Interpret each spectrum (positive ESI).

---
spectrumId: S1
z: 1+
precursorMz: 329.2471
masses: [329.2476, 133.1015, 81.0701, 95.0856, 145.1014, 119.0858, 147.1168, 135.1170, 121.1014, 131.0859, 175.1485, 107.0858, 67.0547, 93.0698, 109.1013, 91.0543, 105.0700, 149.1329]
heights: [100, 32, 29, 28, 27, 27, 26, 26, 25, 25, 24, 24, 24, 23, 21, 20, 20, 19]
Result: Composition C22H33O2+; not identified further. Confidence 1.00. RT 7.7 min.
Peak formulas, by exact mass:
m/z 329.2476 precursor
m/z 175.1485 C13H19+
m/z 149.1329 C11H17+
m/z 147.1168 C11H15+
m/z 145.1014 C11H13+
m/z 135.1170 C10H15+
m/z 133.1015 C10H13+
m/z 131.0859 C10H11+
m/z 121.1014 C9H13+
m/z 119.0858 C9H11+
m/z 109.1013 C8H13+
m/z 107.0858 C8H11+
m/z 105.0700 C8H9+
m/z 95.0856 C7H11+
m/z 93.0698 C7H9+
m/z 91.0543 C7H7+
m/z 81.0701 C6H9+
m/z 67.0547 C5H7+

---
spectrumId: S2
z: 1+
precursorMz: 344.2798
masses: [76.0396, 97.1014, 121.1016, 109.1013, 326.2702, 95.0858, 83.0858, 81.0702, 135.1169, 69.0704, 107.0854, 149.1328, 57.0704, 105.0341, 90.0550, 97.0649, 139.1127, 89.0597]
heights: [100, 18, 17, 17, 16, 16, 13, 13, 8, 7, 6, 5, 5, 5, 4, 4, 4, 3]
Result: Composition C19H38NO4+; not identified further. Class: Carboxylic acids and derivatives. Confidence 1.00. RT 6.7 min.
Peak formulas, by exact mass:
m/z 326.2702 C19H36NO3+ loss of H2O
m/z 149.1328 C11H17+
m/z 135.1169 C10H15+
m/z 121.1016 C9H13+
m/z 109.1013 C8H13+
m/z 107.0854 C8H11+
m/z 105.0341 C7H5O+
m/z 97.1014 C7H13+
m/z 95.0858 C7H11+
m/z 90.0550 C3H8NO2+
m/z 83.0858 C6H11+
m/z 81.0702 C6H9+
m/z 76.0396 C2H6NO2+
m/z 69.0704 C5H9+
m/z 57.0704 C4H9+

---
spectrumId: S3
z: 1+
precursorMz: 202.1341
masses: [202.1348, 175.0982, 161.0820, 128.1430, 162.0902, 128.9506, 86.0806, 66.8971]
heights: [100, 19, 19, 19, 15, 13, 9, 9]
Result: No annotation. RT 7.1 min.

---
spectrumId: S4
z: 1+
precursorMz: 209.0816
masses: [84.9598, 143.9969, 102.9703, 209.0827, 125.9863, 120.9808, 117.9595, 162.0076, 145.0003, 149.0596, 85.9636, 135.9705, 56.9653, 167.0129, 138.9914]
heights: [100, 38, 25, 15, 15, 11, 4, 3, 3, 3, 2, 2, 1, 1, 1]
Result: Unassigned. RT 6.9 min.

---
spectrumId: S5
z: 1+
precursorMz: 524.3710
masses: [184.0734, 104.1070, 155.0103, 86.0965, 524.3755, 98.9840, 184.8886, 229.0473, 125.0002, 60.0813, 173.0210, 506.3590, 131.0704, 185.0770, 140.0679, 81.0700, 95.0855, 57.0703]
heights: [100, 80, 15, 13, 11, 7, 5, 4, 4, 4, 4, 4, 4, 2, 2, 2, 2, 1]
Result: Level 3: LPC 18:0 | C26H54NO7P | [M+H]+. RT 6.9 min.
Peak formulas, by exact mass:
m/z 524.3755 precursor
m/z 229.0473 C6H14O7P+
m/z 184.0734 C5H15NO4P+
m/z 155.0103 C3H8O5P+
m/z 125.0002 C2H6O4P+
m/z 104.1070 C5H14NO+
m/z 98.9840 H4O4P+
m/z 86.0965 C5H12N+

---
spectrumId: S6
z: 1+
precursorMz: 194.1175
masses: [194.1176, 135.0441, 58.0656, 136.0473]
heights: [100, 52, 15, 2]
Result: Ion C11H16NO2+, likely [M+H]+ of C11H15NO2; structure open. Confidence 0.91. RT 9.3 min.
Candidates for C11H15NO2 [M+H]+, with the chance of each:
1,3-Benzodioxolylbutanamine, CCC(N)Cc1ccc2c(c1)OCO2 (0.10)
CNC(C)Cc1cccc(C(=O)O)c1 (in silico) (0.05)
3-[[ethyl(methyl)amino]methyl]benzoic acid, CCN(C)Cc1cccc(C(=O)O)c1 (0.05)
not listed (0.80)
Peak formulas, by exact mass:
m/z 194.1176 precursor
m/z 135.0441 C8H7O2+ loss of C3H9N
m/z 58.0656 C3H8N+

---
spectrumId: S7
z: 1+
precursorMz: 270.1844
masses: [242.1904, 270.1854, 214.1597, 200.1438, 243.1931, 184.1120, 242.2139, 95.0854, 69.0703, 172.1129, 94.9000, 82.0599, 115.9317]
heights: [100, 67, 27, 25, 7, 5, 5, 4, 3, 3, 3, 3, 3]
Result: Ion C18H24NO+, likely [M+H]+ of C18H23NO; structure open. Confidence 0.81. RT 6.7 min.
Peak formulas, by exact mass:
m/z 270.1854 precursor
m/z 242.1904 C17H24N+ loss of CO
m/z 214.1597 C15H20N+ loss of C3H4O
m/z 200.1438 C14H18N+ loss of C4H6O
m/z 184.1120 C13H14N+ loss of C5H10O
m/z 95.0854 C7H11+

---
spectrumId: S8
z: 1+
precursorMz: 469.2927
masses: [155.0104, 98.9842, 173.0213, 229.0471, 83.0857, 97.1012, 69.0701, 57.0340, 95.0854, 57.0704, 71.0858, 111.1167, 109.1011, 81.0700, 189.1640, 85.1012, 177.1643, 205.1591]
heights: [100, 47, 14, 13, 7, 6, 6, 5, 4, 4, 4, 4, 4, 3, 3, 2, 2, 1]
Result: Lipid LPG O-16:1 (C22H45O8P, [M+H]+); chains and positions are not fixed. Confidence 0.93. RT 6.6 min.
Peak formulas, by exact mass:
m/z 229.0471 C6H14O7P+
m/z 173.0213 C3H10O6P+
m/z 155.0104 C3H8O5P+
m/z 98.9842 H4O4P+
m/z 97.1012 C7H13+
m/z 95.0854 C7H11+
m/z 83.0857 C6H11+
m/z 69.0701 C5H9+
m/z 57.0340 C3H5O+

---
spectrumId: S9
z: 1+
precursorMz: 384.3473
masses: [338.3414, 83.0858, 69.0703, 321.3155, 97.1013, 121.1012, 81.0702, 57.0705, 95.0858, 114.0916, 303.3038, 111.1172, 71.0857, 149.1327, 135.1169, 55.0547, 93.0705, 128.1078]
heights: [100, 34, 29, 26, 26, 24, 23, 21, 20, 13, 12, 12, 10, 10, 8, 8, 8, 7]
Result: Ion C23H46NO3+, likely [M+H]+ of C23H45NO3; structure open. Confidence 0.96. RT 8.3 min.
Peak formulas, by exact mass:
m/z 338.3414 C22H44NO+ loss of CH2O2
m/z 321.3155 C22H41O+ loss of CH5NO2
m/z 303.3038 C22H39+ loss of CH7NO3
m/z 149.1327 C11H17+
m/z 135.1169 C10H15+
m/z 128.1078 C7H14NO+
m/z 121.1012 C9H13+
m/z 114.0916 C6H12NO+
m/z 111.1172 C8H15+
m/z 97.1013 C7H13+
m/z 95.0858 C7H11+
m/z 93.0705 C7H9+
m/z 83.0858 C6H11+
m/z 81.0702 C6H9+
m/z 71.0857 C5H11+
m/z 69.0703 C5H9+
m/z 57.0705 C4H9+
m/z 55.0547 C4H7+

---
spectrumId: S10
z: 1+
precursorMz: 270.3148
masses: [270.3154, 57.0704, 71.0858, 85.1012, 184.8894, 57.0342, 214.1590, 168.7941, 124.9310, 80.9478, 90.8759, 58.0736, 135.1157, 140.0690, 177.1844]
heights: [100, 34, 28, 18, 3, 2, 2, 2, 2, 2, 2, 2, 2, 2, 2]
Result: Composition C18H40N+; not identified further. Class: Organonitrogen compounds. Confidence 1.00. RT 7.2 min.
Peak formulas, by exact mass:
m/z 270.3154 precursor
m/z 85.1012 C6H13+
m/z 71.0858 C5H11+
m/z 57.0704 C4H9+

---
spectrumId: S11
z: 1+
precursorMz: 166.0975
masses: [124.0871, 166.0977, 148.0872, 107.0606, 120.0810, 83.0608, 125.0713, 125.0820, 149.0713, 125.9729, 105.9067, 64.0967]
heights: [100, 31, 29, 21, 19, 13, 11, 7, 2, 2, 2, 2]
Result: Ion C8H12N3O+, likely [M+H]+ of C8H11N3O; structure open. Confidence 0.97. RT 9.1 min.
Peak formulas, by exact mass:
m/z 166.0977 precursor
m/z 148.0872 C8H10N3+ loss of H2O
m/z 125.0713 C6H9N2O+ loss of C2H3N
m/z 124.0871 C6H10N3+ loss of C2H2O
m/z 107.0606 C6H7N2+ loss of C2H5NO
m/z 83.0608 C4H7N2+ loss of C4H5NO

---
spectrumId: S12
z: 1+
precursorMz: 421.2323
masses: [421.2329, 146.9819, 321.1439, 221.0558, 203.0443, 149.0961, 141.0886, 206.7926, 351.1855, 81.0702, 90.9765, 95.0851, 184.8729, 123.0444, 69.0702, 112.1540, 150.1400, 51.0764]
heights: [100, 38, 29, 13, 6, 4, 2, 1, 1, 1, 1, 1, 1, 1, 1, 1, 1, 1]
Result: Ion C18H39NaO7P+, likely [M+Na]+ of C18H39O7P; structure open. Class: Organic phosphoric acids and derivatives. Confidence 0.99. RT 6.5 min.
Candidates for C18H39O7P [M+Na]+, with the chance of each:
Tri(butoxyethyl)phosphate, CCCCOCCOP(=O)(OCCOCCCC)OCCOCCCC (0.17)
not listed (0.83)
Peak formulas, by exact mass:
m/z 421.2329 precursor
m/z 321.1439 C12H27NaO6P+
m/z 221.0558 C6H15NaO5P+
m/z 203.0443 C6H13NaO4P+
m/z 149.0961 C10H13O+
m/z 146.9819 C2H5NaO4P+
m/z 141.0886 C6H14NaO2+

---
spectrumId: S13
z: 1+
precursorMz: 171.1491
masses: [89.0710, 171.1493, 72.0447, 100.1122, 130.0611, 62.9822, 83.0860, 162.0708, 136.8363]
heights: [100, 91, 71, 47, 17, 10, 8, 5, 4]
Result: Ion C9H19N2O+, likely [M+H]+ of C9H18N2O; structure open. Confidence 0.95. RT 8.2 min.
Peak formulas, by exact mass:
m/z 171.1493 precursor
m/z 100.1122 C6H14N+ loss of C3H5NO
m/z 89.0710 C3H9N2O+ loss of C6H10
m/z 83.0860 C6H11+ loss of C3H8N2O
m/z 72.0447 C3H6NO+ loss of C6H13N

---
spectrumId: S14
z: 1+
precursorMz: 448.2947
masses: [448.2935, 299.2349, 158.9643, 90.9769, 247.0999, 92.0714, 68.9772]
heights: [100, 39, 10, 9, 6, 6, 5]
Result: Unassigned. RT 7.7 min.

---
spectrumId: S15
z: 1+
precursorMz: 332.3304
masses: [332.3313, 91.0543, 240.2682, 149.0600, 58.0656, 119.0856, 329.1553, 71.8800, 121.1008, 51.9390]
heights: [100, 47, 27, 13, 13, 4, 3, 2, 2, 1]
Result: Benzyl-dimethyl-tetradecylammonium, CCCCCCCCCCCCCC[N+](C)(C)Cc1ccccc1 or a close isomer (C23H42N, [M]+). Class: Benzene and substituted derivatives. Confidence 0.94. RT 6.9 min.
Candidates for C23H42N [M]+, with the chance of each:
Benzyl-dimethyl-tetradecylammonium, CCCCCCCCCCCCCC[N+](C)(C)Cc1ccccc1 (0.94)
not listed (0.06)
Peak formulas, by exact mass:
m/z 332.3313 precursor
m/z 240.2682 C16H34N+ loss of C7H8
m/z 119.0856 C9H11+
m/z 91.0543 C7H7+
m/z 58.0656 C3H8N+

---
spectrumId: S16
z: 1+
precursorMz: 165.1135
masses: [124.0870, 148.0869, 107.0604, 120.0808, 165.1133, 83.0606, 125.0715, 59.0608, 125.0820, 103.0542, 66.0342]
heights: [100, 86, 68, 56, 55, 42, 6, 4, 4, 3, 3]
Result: Composition C8H13N4+; not identified further. Confidence 1.00. RT 8.3 min.
Peak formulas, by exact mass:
m/z 165.1133 precursor
m/z 148.0869 C8H10N3+ loss of NH3
m/z 124.0870 C6H10N3+ loss of C2H3N
m/z 107.0604 C6H7N2+ loss of C2H6N2
m/z 83.0606 C4H7N2+ loss of C4H6N2
m/z 59.0608 C2H7N2+

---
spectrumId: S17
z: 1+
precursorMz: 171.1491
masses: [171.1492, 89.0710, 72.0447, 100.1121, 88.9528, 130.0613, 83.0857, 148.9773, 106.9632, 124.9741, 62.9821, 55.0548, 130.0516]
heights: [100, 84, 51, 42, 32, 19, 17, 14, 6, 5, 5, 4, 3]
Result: Ion C9H19N2O+, likely [M+H]+ of C9H18N2O; structure open. Confidence 0.92. RT 7.7 min.
Peak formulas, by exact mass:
m/z 171.1492 precursor
m/z 100.1121 C6H14N+ loss of C3H5NO
m/z 89.0710 C3H9N2O+ loss of C6H10
m/z 83.0857 C6H11+ loss of C3H8N2O
m/z 72.0447 C3H6NO+ loss of C6H13N
m/z 55.0548 C4H7+

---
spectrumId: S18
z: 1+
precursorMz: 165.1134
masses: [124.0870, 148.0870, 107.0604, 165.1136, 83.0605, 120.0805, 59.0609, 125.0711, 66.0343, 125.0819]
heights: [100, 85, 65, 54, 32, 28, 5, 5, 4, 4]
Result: Composition C8H13N4+; not identified further. Confidence 1.00. RT 8.8 min.
Peak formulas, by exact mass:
m/z 165.1136 precursor
m/z 148.0870 C8H10N3+ loss of NH3
m/z 124.0870 C6H10N3+ loss of C2H3N
m/z 107.0604 C6H7N2+ loss of C2H6N2
m/z 83.0605 C4H7N2+ loss of C4H6N2
m/z 59.0609 C2H7N2+

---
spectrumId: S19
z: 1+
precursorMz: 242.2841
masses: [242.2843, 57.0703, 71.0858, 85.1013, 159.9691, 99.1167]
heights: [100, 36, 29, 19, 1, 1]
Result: Composition C16H36N+; not identified further. Class: Organonitrogen compounds. Confidence 1.00. RT 6.6 min.
Peak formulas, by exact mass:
m/z 242.2843 precursor
m/z 85.1013 C6H13+
m/z 71.0858 C5H11+
m/z 57.0703 C4H9+

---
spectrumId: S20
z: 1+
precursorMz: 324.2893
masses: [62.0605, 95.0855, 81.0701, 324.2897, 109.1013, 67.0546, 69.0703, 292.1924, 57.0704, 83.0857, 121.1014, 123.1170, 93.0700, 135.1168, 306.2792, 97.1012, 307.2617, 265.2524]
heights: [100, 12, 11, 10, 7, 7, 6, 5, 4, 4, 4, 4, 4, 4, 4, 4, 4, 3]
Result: Lipid NAE 18:2 (C20H37NO2, [M+H]+); chains and positions are not fixed. Confidence 0.96. RT 6.9 min.
Peak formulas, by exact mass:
m/z 324.2897 precursor
m/z 109.1013 C8H13+
m/z 95.0855 C7H11+
m/z 83.0857 C6H11+
m/z 81.0701 C6H9+
m/z 69.0703 C5H9+
m/z 67.0546 C5H7+
m/z 62.0605 C2H8NO+
m/z 57.0704 C4H9+

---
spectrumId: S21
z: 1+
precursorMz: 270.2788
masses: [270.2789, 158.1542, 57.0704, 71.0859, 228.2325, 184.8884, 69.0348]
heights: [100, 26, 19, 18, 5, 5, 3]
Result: Ion C17H36NO+, likely [M+H]+ of C17H35NO; structure open. Confidence 0.96. RT 7.8 min.
Candidates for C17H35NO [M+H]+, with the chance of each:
N,N-bis(2-ethylhexyl)formamide, CCCCC(CC)CN(C=O)CC(CC)CCCC (0.21)
N,N-dioctylformamide, CCCCCCCCN(C=O)CCCCCCCC (0.06)
N-octylnonanamide, CCCCCCCCNC(=O)CCCCCCCC (0.04)
not listed (0.69)
Peak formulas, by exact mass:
m/z 270.2789 precursor
m/z 228.2325 C14H30NO+ loss of C3H6
m/z 158.1542 C9H20NO+
m/z 71.0859 C5H11+
m/z 57.0704 C4H9+

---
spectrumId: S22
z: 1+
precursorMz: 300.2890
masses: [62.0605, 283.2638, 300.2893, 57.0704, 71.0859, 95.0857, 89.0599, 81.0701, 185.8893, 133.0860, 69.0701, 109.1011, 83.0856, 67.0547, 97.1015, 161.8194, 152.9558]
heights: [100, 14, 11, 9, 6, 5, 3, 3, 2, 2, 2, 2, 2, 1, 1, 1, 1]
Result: Palmitoylethanolamide, C18H37NO2, [M+H]+, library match (level 2). SMILES CCCCCCCCCCCCCCCC(=O)NCCO Chain, branch and double-bond positions are not determined. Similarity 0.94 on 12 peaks. RT 7.2 min.
Peak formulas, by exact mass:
m/z 300.2893 precursor
m/z 283.2638 C18H35O2+ loss of NH3
m/z 109.1011 C8H13+
m/z 97.1015 C7H13+
m/z 95.0857 C7H11+
m/z 83.0856 C6H11+
m/z 81.0701 C6H9+
m/z 71.0859 C5H11+
m/z 69.0701 C5H9+
m/z 67.0547 C5H7+
m/z 62.0605 C2H8NO+
m/z 57.0704 C4H9+
